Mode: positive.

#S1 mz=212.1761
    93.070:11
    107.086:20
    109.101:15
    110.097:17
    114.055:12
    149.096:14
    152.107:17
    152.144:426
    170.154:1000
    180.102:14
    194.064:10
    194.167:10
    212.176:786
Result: C11H22N3O+; most likely C11H21N3O as [M+H]+. No structure assigned. Retention 5.5 min.
Assigned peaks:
  m/z 152.144 C10H18N+
  m/z 170.154 C10H20NO+
  m/z 212.176 precursor

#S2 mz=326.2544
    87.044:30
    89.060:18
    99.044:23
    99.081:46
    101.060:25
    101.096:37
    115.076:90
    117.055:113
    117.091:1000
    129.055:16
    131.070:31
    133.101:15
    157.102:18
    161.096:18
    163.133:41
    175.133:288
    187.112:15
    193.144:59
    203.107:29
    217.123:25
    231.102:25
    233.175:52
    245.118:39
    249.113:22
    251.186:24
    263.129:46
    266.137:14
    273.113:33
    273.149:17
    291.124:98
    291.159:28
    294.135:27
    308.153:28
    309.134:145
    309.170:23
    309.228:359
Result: C15H36NO6+; most likely C15H32O6 as [M+NH4]+. No structure assigned. Class: Organooxygen compounds. Retention 5.4 min.
Assigned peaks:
  m/z 99.081 C6H11O+
  m/z 115.076 C6H11O2+
  m/z 117.055 C5H9O3+
  m/z 117.091 C6H13O2+
  m/z 163.133 C8H19O3+
  m/z 175.133 C9H19O3+
  m/z 193.144 C9H21O4+
  m/z 233.175 C12H25O4+
  m/z 309.228 C15H33O6+

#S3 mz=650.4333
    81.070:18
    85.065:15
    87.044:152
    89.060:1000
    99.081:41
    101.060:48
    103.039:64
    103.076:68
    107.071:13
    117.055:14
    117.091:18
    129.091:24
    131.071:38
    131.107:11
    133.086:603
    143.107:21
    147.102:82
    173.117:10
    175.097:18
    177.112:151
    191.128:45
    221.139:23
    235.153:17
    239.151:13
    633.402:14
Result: C29H64NO14+; most likely C29H60O14 as [M+NH4]+. No structure assigned. Retention 5.6 min.
Assigned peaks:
  m/z 87.044 C4H7O2+
  m/z 89.060 C4H9O2+
  m/z 99.081 C6H11O+
  m/z 101.060 C5H9O2+
  m/z 103.039 C4H7O3+
  m/z 103.076 C5H11O2+
  m/z 133.086 C6H13O3+
  m/z 147.102 C7H15O3+
  m/z 177.112 C8H17O4+
  m/z 191.128 C9H19O4+

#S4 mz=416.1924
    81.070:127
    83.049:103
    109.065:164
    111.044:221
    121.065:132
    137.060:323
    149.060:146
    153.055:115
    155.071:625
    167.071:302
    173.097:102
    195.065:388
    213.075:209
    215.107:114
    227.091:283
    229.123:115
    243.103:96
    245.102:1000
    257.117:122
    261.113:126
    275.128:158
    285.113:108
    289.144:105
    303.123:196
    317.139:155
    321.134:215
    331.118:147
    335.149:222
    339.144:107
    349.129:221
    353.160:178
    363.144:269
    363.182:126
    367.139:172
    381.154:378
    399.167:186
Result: C19H30NO9+; most likely C19H26O9 as [M+NH4]+. No structure assigned. Retention 5.6 min.
Assigned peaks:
  m/z 81.070 C6H9+
  m/z 83.049 C5H7O+
  m/z 109.065 C7H9O+
  m/z 111.044 C6H7O2+
  m/z 121.065 C8H9O+
  m/z 137.060 C8H9O2+
  m/z 149.060 C9H9O2+
  m/z 153.055 C8H9O3+
  m/z 155.071 C8H11O3+
  m/z 167.071 C9H11O3+
  m/z 173.097 C12H13O+
  m/z 195.065 C10H11O4+
  m/z 213.075 C10H13O5+
  m/z 215.107 C14H15O2+
  m/z 227.091 C11H15O5+
  m/z 245.102 C11H17O6+
  m/z 257.117 C16H17O3+
  m/z 275.128 C16H19O4+
  m/z 285.113 C17H17O4+
  m/z 289.144 C17H21O4+
  m/z 303.123 C17H19O5+
  m/z 317.139 C18H21O5+
  m/z 321.134 C17H21O6+
  m/z 331.118 C18H19O6+
  m/z 335.149 C18H23O6+
  m/z 339.144 C17H23O7+
  m/z 349.129 C18H21O7+
  m/z 353.160 C18H25O7+
  m/z 363.144 C19H23O7+
  m/z 367.139 C18H23O8+
  m/z 399.167 C19H27O9+

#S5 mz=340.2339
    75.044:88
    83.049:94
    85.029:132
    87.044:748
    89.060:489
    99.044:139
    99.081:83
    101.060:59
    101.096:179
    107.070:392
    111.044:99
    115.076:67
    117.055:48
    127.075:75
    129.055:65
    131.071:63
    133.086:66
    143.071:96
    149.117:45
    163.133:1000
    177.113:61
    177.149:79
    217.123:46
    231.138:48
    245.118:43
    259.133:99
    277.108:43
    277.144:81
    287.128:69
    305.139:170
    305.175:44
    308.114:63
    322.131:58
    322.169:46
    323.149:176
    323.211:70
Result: C15H34NO7+; most likely C15H30O7 as [M+NH4]+. No structure assigned. Retention 5.4 min.
Assigned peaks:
  m/z 75.044 C3H7O2+
  m/z 83.049 C5H7O+
  m/z 85.029 C4H5O2+
  m/z 87.044 C4H7O2+
  m/z 89.060 C4H9O2+
  m/z 99.044 C5H7O2+
  m/z 99.081 C6H11O+
  m/z 101.060 C5H9O2+
  m/z 101.096 C6H13O+
  m/z 107.070 C4H11O3+
  m/z 111.044 C6H7O2+
  m/z 115.076 C6H11O2+
  m/z 117.055 C5H9O3+
  m/z 127.075 C7H11O2+
  m/z 129.055 C6H9O3+
  m/z 131.071 C6H11O3+
  m/z 133.086 C6H13O3+
  m/z 143.071 C7H11O3+
  m/z 149.117 C7H17O3+
  m/z 163.133 C8H19O3+
  m/z 177.113 C8H17O4+
  m/z 177.149 C9H21O3+

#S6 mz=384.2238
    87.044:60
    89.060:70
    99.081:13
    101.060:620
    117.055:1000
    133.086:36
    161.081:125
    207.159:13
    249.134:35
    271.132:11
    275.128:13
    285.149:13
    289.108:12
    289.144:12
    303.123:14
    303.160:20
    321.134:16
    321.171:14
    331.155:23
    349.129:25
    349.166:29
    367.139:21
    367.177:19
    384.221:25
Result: C16H34NO9+; most likely C16H30O9 as [M+NH4]+. No structure assigned. Retention 5.8 min.
Structure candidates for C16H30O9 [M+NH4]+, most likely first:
  10% CCOC(=O)CCOCCOCCOCCOCCOCC(=O)OC
  5% COC(=O)COCCOCCOCCOCCOCCOCC(C)=O (in silico)
  85% other
Assigned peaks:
  m/z 87.044 C4H7O2+
  m/z 89.060 C4H9O2+
  m/z 101.060 C5H9O2+
  m/z 117.055 C5H9O3+
  m/z 161.081 C7H13O4+
  m/z 384.221 precursor

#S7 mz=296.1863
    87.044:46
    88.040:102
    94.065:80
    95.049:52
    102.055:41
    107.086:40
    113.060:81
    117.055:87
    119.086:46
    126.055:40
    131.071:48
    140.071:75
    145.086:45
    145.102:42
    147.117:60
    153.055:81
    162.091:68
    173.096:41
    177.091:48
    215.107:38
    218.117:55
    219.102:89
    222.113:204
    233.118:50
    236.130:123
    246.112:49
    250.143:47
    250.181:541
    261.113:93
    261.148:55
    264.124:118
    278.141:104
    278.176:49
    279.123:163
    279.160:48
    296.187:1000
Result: Composition C16H26NO4+; not identified further. Retention 5.7 min.
Assigned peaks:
  m/z 87.044 C4H7O2+
  m/z 88.040 C3H6NO2+
  m/z 94.065 C6H8N+
  m/z 95.049 C6H7O+
  m/z 102.055 C4H8NO2+
  m/z 107.086 C8H11+
  m/z 113.060 C6H9O2+
  m/z 117.055 C5H9O3+
  m/z 119.086 C9H11+
  m/z 126.055 C6H8NO2+
  m/z 131.071 C6H11O3+
  m/z 140.071 C7H10NO2+
  m/z 145.086 C7H13O3+
  m/z 145.102 C11H13+
  m/z 147.117 C11H15+
  m/z 153.055 C8H9O3+
  m/z 162.091 C10H12NO+
  m/z 177.091 C11H13O2+
  m/z 215.107 C14H15O2+
  m/z 218.117 C13H16NO2+
  m/z 219.102 C13H15O3+
  m/z 222.113 C12H16NO3+
  m/z 233.118 C14H17O3+
  m/z 250.143 C14H20NO3+
  m/z 250.181 C15H24NO2+
  m/z 261.148 C16H21O3+
  m/z 278.176 C16H24NO3+
  m/z 279.160 C16H23O4+
  m/z 296.187 precursor

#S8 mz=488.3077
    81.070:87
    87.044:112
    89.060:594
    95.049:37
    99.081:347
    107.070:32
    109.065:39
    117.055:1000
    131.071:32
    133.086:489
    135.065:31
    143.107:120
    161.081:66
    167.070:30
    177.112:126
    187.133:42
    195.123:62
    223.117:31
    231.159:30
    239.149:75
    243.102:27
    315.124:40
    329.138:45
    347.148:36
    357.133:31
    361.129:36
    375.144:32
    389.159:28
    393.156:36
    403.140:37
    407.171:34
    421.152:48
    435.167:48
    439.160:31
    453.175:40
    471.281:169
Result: C21H46NO11+; most likely C21H42O11 as [M+NH4]+. No structure assigned. Retention 5.8 min.
Assigned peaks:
  m/z 81.070 C6H9+
  m/z 87.044 C4H7O2+
  m/z 89.060 C4H9O2+
  m/z 99.081 C6H11O+
  m/z 117.055 C5H9O3+
  m/z 133.086 C6H13O3+
  m/z 143.107 C8H15O2+
  m/z 161.081 C7H13O4+
  m/z 177.112 C8H17O4+
  m/z 187.133 C10H19O3+
  m/z 195.123 C8H19O5+
  m/z 239.149 C10H23O6+
  m/z 471.281 C21H43O11+

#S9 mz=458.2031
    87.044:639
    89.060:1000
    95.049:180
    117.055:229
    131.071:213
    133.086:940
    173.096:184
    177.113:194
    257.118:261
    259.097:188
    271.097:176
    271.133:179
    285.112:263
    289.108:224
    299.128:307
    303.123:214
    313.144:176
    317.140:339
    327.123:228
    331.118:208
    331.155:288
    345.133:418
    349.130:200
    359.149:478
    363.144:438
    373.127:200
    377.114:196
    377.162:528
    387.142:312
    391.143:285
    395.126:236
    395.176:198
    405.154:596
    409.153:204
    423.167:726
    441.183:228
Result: C21H32NO10+; most likely C21H28O10 as [M+NH4]+. No structure assigned. Retention 5.2 min.
Assigned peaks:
  m/z 87.044 C4H7O2+
  m/z 89.060 C4H9O2+
  m/z 95.049 C6H7O+
  m/z 117.055 C5H9O3+
  m/z 131.071 C6H11O3+
  m/z 133.086 C6H13O3+
  m/z 173.096 C12H13O+
  m/z 177.113 C8H17O4+
  m/z 299.128 C18H19O4+
  m/z 313.144 C19H21O4+
  m/z 317.140 C18H21O5+
  m/z 327.123 C19H19O5+
  m/z 331.118 C18H19O6+
  m/z 331.155 C19H23O5+
  m/z 345.133 C19H21O6+
  m/z 349.130 C18H21O7+
  m/z 359.149 C20H23O6+
  m/z 363.144 C19H23O7+
  m/z 405.154 C21H25O8+

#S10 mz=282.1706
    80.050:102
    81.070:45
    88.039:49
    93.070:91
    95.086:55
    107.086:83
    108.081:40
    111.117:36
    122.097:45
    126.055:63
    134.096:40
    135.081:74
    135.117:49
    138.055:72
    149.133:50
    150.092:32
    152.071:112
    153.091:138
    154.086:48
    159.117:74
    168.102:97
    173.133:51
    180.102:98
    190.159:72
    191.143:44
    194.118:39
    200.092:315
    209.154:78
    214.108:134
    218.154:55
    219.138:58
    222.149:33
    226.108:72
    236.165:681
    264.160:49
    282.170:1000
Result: Neutral formula C15H23NO4 ([M+H]+); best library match Dainic Acid A, SMILES O=C(O)CC1C(C(C)=CCC=C(C)C)CNC1C(=O)O. Retention 5.5 min.
Assigned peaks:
  m/z 80.050 C5H6N+
  m/z 81.070 C6H9+
  m/z 88.039 C3H6NO2+
  m/z 93.070 C7H9+
  m/z 95.086 C7H11+
  m/z 107.086 C8H11+
  m/z 108.081 C7H10N+
  m/z 111.117 C8H15+
  m/z 122.097 C8H12N+
  m/z 126.055 C6H8NO2+
  m/z 134.096 C9H12N+
  m/z 135.081 C9H11O+
  m/z 135.117 C10H15+
  m/z 138.055 C7H8NO2+
  m/z 149.133 C11H17+
  m/z 150.092 C9H12NO+
  m/z 152.071 C8H10NO2+
  m/z 153.091 C9H13O2+
  m/z 154.086 C8H12NO2+
  m/z 159.117 C12H15+
  m/z 168.102 C9H14NO2+
  m/z 173.133 C13H17+
  m/z 180.102 C10H14NO2+
  m/z 190.159 C13H20N+
  m/z 191.143 C13H19O+
  m/z 194.118 C11H16NO2+
  m/z 200.092 C9H14NO4+
  m/z 209.154 C13H21O2+
  m/z 214.108 C10H16NO4+
  m/z 218.154 C14H20NO+
  m/z 219.138 C14H19O2+
  m/z 222.149 C13H20NO2+
  m/z 226.108 C11H16NO4+
  m/z 236.165 C14H22NO2+
  m/z 264.160 C15H22NO3+
  m/z 282.170 precursor

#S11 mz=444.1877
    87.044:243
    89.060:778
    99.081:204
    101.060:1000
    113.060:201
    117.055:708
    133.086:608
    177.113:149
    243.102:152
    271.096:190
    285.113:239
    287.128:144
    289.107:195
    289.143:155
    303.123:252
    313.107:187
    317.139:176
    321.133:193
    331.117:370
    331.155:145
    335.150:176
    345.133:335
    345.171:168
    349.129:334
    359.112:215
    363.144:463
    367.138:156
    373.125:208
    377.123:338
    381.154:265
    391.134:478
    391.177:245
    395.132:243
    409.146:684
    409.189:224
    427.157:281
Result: C20H30NO10+; most likely C20H26O10 as [M+NH4]+. No structure assigned. Retention 5.2 min.
Assigned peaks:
  m/z 87.044 C4H7O2+
  m/z 89.060 C4H9O2+
  m/z 99.081 C6H11O+
  m/z 101.060 C5H9O2+
  m/z 113.060 C6H9O2+
  m/z 117.055 C5H9O3+
  m/z 133.086 C6H13O3+
  m/z 177.113 C8H17O4+
  m/z 243.102 C15H15O3+
  m/z 285.113 C17H17O4+
  m/z 287.128 C17H19O4+
  m/z 289.143 C17H21O4+
  m/z 303.123 C17H19O5+
  m/z 313.107 C18H17O5+
  m/z 317.139 C18H21O5+
  m/z 321.133 C17H21O6+
  m/z 331.117 C18H19O6+
  m/z 331.155 C19H23O5+
  m/z 335.150 C18H23O6+
  m/z 345.133 C19H21O6+
  m/z 349.129 C18H21O7+
  m/z 363.144 C19H23O7+
  m/z 367.138 C18H23O8+
  m/z 377.123 C19H21O8+
  m/z 381.154 C19H25O8+

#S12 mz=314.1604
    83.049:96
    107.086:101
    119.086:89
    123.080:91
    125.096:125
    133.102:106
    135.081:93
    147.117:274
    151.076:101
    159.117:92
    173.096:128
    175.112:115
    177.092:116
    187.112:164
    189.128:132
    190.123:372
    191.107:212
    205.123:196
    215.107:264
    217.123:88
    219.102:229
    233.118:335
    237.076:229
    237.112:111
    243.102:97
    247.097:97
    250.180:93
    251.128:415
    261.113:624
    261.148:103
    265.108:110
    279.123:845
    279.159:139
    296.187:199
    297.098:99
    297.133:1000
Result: Composition C15H24NO6+; not identified further. Retention 5.2 min.
Assigned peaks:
  m/z 83.049 C5H7O+
  m/z 107.086 C8H11+
  m/z 119.086 C9H11+
  m/z 123.080 C8H11O+
  m/z 125.096 C8H13O+
  m/z 133.102 C10H13+
  m/z 135.081 C9H11O+
  m/z 147.117 C11H15+
  m/z 151.076 C9H11O2+
  m/z 159.117 C12H15+
  m/z 173.096 C12H13O+
  m/z 175.112 C12H15O+
  m/z 177.092 C11H13O2+
  m/z 187.112 C13H15O+
  m/z 189.128 C13H17O+
  m/z 190.123 C12H16NO+
  m/z 191.107 C12H15O2+
  m/z 205.123 C13H17O2+
  m/z 215.107 C14H15O2+
  m/z 217.123 C14H17O2+
  m/z 219.102 C13H15O3+
  m/z 233.118 C14H17O3+
  m/z 237.076 C12H13O5+
  m/z 237.112 C13H17O4+
  m/z 243.102 C15H15O3+
  m/z 247.097 C14H15O4+
  m/z 251.128 C14H19O4+
  m/z 261.113 C15H17O4+
  m/z 265.108 C14H17O5+
  m/z 279.123 C15H19O5+
  m/z 297.133 C15H21O6+

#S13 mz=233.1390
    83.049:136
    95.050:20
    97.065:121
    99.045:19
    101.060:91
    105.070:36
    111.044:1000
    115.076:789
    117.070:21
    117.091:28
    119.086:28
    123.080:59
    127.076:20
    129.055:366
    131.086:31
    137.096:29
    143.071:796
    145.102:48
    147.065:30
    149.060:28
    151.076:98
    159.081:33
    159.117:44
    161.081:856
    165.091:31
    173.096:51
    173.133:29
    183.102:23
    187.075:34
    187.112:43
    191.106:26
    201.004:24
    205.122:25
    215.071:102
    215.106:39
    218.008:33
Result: C11H21O5+; most likely C11H20O5 as [M+H]+. No structure assigned. Retention 5.7 min.
Structure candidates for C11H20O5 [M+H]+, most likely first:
  15% 6-O-(4-hydroxybutyl) 1-O-methyl hexanedioate, COC(=O)CCCCC(=O)OCCCCO
  9% 7-(4-hydroxybutoxy)-7-oxoheptanoic acid, O=C(O)CCCCCC(=O)OCCCCO
  4% 7-(3-hydroxybutoxy)-7-oxoheptanoic acid, CC(O)CCOC(=O)CCCCCC(=O)O
  72% other
Assigned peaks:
  m/z 83.049 C5H7O+
  m/z 97.065 C6H9O+
  m/z 101.060 C5H9O2+
  m/z 111.044 C6H7O2+
  m/z 115.076 C6H11O2+
  m/z 123.080 C8H11O+
  m/z 129.055 C6H9O3+
  m/z 143.071 C7H11O3+
  m/z 151.076 C9H11O2+
  m/z 161.081 C7H13O4+

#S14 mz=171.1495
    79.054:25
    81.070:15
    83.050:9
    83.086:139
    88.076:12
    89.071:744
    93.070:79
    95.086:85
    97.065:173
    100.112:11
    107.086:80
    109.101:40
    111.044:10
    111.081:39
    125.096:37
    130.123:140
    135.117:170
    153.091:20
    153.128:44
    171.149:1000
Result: C9H19N2O+; most likely C9H18N2O as [M+H]+. No structure assigned. Retention 5.6 min.
Assigned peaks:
  m/z 83.086 C6H11+
  m/z 89.071 C3H9N2O+
  m/z 93.070 C7H9+
  m/z 95.086 C7H11+
  m/z 97.065 C6H9O+
  m/z 107.086 C8H11+
  m/z 109.101 C8H13+
  m/z 111.081 C7H11O+
  m/z 125.096 C8H13O+
  m/z 130.123 C7H16NO+
  m/z 171.149 precursor

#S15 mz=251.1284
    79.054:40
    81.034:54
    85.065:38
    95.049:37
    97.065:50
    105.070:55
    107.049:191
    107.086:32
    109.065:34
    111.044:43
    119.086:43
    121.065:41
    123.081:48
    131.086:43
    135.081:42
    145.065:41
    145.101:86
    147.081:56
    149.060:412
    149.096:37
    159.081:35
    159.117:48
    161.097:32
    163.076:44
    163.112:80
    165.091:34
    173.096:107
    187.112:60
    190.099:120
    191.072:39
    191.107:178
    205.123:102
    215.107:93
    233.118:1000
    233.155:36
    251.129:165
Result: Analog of parthenolide (C=C1C(=O)OC2C1CCC(C)=CCCC1(C)OC21); mass difference +1.9793, +O -CH2. So [M+H]+ of C14H18O4. The link is tentative. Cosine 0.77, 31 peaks. Retention 5.7 min.
Assigned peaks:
  m/z 79.054 C6H7+
  m/z 81.034 C5H5O+
  m/z 95.049 C6H7O+
  m/z 97.065 C6H9O+
  m/z 105.070 C8H9+
  m/z 107.049 C7H7O+
  m/z 107.086 C8H11+
  m/z 109.065 C7H9O+
  m/z 111.044 C6H7O2+
  m/z 119.086 C9H11+
  m/z 121.065 C8H9O+
  m/z 123.081 C8H11O+
  m/z 131.086 C10H11+
  m/z 135.081 C9H11O+
  m/z 145.065 C10H9O+
  m/z 145.101 C11H13+
  m/z 147.081 C10H11O+
  m/z 149.060 C9H9O2+
  m/z 149.096 C10H13O+
  m/z 159.081 C11H11O+
  m/z 159.117 C12H15+
  m/z 161.097 C11H13O+
  m/z 163.076 C10H11O2+
  m/z 163.112 C11H15O+
  m/z 173.096 C12H13O+
  m/z 187.112 C13H15O+
  m/z 191.107 C12H15O2+
  m/z 205.123 C13H17O2+
  m/z 215.107 C14H15O2+
  m/z 233.118 C14H17O3+
  m/z 251.129 precursor

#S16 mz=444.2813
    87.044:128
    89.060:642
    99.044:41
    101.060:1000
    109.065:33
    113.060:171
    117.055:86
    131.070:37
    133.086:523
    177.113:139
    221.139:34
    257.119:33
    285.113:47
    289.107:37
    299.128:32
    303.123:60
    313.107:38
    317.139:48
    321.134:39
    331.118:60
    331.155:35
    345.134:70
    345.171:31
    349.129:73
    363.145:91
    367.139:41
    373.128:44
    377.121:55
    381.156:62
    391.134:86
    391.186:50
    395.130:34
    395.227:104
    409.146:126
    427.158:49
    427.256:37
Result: C19H42NO10+; most likely C19H38O10 as [M+NH4]+. No structure assigned. Retention 5.2 min.
Structure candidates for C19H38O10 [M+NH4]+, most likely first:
  7% COC(=O)CCCOCCOCCOCCOCCOCCOCCOCCO (in silico)
  6% CCOC(=O)CCOCCOCCOCCOCCOCCOCCOCCO
  87% other
Assigned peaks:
  m/z 87.044 C4H7O2+
  m/z 89.060 C4H9O2+
  m/z 99.044 C5H7O2+
  m/z 101.060 C5H9O2+
  m/z 113.060 C6H9O2+
  m/z 117.055 C5H9O3+
  m/z 133.086 C6H13O3+
  m/z 177.113 C8H17O4+

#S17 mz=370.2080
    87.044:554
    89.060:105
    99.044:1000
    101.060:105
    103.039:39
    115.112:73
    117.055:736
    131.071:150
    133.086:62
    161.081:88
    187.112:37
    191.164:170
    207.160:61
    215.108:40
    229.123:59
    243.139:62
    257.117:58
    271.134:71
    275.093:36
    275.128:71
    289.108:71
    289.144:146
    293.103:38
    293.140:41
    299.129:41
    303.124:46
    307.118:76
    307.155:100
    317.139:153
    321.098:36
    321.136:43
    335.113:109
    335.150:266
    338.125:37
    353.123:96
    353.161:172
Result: C15H32NO9+; most likely C15H28O9 as [M+NH4]+. No structure assigned. Retention 5.2 min.
Structure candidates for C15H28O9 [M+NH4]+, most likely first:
  9% COC(=O)CCOCCOCCOCCOCCOCCC(=O)O
  4% COC(=O)CCOCCOCCOCCOCCOCC(=O)OC
  87% other
Assigned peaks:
  m/z 87.044 C4H7O2+
  m/z 89.060 C4H9O2+
  m/z 99.044 C5H7O2+
  m/z 101.060 C5H9O2+
  m/z 115.112 C7H15O+
  m/z 117.055 C5H9O3+
  m/z 131.071 C6H11O3+
  m/z 133.086 C6H13O3+
  m/z 161.081 C7H13O4+
  m/z 191.164 C10H23O3+
  m/z 207.160 C10H23O4+

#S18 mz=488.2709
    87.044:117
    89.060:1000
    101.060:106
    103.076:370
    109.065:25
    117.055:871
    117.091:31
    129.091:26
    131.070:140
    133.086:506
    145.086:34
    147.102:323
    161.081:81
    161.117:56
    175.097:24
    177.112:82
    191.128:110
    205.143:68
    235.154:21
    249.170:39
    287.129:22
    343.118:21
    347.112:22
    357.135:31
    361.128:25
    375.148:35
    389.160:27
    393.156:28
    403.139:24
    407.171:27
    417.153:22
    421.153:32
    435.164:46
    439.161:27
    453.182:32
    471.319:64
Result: C20H42NO12+; most likely C20H38O12 as [M+NH4]+. No structure assigned. Retention 5.5 min.
Structure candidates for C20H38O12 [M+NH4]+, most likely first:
  30% O=C(O)CCOCCOCCOCCOCCOCCOCCOCCOCCC(=O)O
  30% COC(=O)COCCOCCOCCOCCOCCOCCOCCOCC(=O)OC
  40% other
Assigned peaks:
  m/z 87.044 C4H7O2+
  m/z 89.060 C4H9O2+
  m/z 101.060 C5H9O2+
  m/z 103.076 C5H11O2+
  m/z 117.055 C5H9O3+
  m/z 131.070 C6H11O3+
  m/z 133.086 C6H13O3+
  m/z 147.102 C7H15O3+
  m/z 161.081 C7H13O4+
  m/z 161.117 C8H17O3+
  m/z 177.112 C8H17O4+
  m/z 191.128 C9H19O4+
  m/z 205.143 C10H21O4+

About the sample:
Source given for the study: environmental samples
Mass spectrometer: Q Exactive
Preparation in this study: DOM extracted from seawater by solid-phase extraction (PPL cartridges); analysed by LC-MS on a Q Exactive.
Run details: method: Q Exactive LC-MS; extract: solid-phase extraction (PPL); material: coral reef seawater dissolved organic matter; setting: coral reef
Title: DOM - Curacao Coral Reef
